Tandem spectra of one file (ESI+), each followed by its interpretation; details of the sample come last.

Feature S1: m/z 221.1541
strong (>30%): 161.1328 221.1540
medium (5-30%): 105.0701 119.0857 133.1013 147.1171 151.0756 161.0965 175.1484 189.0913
Ion formula C14H21O2+; adduct and structure open. Retention 577 s.
Peak assignments: 221.1540 C14H21O2+ (precursor); 175.1484 C13H19+ (CH2O2 lost); 161.1328 C12H17+ (C2H4O2 lost); 161.0965 C11H13O+ (C3H8O lost); 151.0756 C9H11O2+ (C5H10 lost); 147.1171 C11H15+ (C3H6O2 lost); 119.0857 C9H11+; 105.0701 C8H9+

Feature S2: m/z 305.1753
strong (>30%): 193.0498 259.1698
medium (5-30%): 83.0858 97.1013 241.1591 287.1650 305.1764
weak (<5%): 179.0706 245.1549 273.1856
Ion formula C18H25O4+; adduct and structure open. Retention 578 s.
Peak assignments: 305.1764 C18H25O4+ (precursor); 287.1650 C18H23O3+ (H2O lost); 259.1698 C17H23O2+ (CH2O2 lost); 241.1591 C17H21O+ (CH2O2 + H2O lost); 193.0498 C10H9O4+; 97.1013 C7H13+; 83.0858 C6H11+

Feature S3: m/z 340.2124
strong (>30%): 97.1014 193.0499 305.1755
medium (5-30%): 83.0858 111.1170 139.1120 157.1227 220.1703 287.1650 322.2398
C18H30NO5+; most likely C18H26O5 as [M+NH4]+. No structure assigned. Retention 578 s.
Peak assignments: 305.1755 C18H25O4+ (H2O + NH3 lost); 287.1650 C18H23O3+ (2 H2O + NH3 lost); 220.1703 C14H22NO+; 157.1227 C9H17O2+; 139.1120 C9H15O+; 111.1170 C8H15+; 97.1014 C7H13+; 83.0858 C6H11+

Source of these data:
Source given for the study: environmental samples
Acquired on: Q Exactive
Material: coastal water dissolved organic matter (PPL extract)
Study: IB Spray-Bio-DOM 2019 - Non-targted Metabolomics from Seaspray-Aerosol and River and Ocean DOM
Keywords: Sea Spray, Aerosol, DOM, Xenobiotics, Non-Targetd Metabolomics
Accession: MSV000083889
